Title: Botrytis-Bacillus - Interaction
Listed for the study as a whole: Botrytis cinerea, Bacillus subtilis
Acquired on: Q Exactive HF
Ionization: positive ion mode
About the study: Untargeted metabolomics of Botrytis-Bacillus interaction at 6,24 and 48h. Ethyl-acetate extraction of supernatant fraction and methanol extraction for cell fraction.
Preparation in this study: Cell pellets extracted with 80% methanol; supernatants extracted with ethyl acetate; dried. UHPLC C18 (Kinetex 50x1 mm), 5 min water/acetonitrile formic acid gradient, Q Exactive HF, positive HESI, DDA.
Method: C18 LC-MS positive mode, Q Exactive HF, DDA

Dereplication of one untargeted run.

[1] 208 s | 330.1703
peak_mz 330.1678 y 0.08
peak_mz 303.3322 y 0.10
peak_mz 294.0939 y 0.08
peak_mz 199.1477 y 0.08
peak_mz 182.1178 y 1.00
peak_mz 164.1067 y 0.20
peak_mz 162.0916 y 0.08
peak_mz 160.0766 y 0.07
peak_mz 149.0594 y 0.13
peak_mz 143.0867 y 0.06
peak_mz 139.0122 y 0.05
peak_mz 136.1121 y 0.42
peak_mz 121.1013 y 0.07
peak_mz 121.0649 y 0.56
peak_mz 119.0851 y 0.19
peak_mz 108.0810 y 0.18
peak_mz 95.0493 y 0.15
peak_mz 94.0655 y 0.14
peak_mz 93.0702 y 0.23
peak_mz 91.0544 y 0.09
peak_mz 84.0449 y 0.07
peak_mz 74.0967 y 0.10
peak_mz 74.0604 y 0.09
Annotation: The ion is C19H24NO4+. Estimated probability 1.00.

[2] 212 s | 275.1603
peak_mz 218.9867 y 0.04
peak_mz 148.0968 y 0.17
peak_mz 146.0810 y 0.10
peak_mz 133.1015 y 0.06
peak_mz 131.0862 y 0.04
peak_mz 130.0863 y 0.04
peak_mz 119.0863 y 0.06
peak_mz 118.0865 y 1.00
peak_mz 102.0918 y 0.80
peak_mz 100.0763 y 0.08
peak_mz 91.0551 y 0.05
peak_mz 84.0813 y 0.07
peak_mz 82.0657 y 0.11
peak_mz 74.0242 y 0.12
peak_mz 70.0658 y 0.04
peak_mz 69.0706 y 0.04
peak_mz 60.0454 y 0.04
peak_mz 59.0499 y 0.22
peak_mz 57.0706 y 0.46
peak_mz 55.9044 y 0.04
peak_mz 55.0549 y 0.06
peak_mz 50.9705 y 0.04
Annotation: The ion is C12H23N2O5+. Likely class: Carboxylic acids and derivatives. Estimated probability 1.00.

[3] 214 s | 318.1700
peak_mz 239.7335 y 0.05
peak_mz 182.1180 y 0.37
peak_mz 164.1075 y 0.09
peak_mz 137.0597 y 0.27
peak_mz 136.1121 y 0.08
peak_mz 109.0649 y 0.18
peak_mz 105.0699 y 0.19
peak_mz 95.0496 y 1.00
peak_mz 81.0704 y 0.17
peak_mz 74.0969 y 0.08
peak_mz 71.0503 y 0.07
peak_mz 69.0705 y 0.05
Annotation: The ion is C18H24NO4+. Estimated probability 1.00.

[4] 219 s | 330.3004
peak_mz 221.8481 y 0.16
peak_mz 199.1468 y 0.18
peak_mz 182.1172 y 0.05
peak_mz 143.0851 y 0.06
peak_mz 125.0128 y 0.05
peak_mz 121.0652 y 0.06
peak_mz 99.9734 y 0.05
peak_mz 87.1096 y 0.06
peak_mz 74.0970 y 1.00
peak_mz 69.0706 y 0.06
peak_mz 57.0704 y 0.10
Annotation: The ion is C19H40NO3+. Estimated probability 0.99.

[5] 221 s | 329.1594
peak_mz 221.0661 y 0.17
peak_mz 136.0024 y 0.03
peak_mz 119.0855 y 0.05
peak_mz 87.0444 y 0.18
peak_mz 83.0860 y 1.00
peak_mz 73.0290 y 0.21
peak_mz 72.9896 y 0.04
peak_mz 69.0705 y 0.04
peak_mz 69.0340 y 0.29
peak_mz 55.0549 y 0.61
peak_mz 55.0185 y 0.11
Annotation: Ion formula probably C16H25O7+. Estimated probability 0.78.

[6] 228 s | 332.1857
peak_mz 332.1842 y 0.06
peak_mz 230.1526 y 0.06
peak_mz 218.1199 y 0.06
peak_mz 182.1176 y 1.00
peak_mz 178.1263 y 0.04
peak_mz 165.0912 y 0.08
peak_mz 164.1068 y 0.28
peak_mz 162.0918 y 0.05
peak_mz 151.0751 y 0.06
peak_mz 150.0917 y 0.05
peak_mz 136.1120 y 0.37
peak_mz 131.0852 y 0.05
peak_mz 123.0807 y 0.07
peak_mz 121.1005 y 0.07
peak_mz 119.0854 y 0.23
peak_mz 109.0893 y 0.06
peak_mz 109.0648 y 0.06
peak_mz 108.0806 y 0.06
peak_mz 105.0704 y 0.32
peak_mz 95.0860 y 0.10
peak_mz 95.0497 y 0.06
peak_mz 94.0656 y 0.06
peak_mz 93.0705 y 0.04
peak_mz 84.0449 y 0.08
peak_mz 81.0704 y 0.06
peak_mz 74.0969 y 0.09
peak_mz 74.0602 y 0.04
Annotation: The ion is C19H26NO4+. Estimated probability 1.00.

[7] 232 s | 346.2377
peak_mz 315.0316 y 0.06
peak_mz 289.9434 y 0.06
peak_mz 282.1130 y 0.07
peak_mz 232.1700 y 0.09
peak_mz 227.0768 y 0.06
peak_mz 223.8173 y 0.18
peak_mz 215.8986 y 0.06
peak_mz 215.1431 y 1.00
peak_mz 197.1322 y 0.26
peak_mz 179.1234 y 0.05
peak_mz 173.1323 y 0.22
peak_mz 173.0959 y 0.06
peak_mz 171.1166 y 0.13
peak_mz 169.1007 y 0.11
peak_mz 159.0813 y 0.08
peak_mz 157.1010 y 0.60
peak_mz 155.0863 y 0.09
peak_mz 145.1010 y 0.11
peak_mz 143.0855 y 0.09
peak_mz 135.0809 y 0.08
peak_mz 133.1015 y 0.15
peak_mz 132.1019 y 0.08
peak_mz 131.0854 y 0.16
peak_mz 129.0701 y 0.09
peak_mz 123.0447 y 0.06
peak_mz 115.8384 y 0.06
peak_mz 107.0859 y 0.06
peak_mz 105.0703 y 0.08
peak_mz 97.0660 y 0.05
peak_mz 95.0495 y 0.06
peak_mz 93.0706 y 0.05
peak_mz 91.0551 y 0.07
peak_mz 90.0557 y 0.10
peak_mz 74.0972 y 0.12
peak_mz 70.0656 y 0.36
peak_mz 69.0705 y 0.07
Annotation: The ion is C21H32NO3+. Estimated probability 1.00.

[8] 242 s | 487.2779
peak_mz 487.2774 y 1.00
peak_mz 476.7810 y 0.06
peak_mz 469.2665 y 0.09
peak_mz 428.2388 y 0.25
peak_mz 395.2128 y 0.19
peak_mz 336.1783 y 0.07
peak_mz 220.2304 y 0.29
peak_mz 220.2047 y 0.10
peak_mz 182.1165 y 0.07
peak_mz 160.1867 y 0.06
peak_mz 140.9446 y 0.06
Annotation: No confident match or formula.
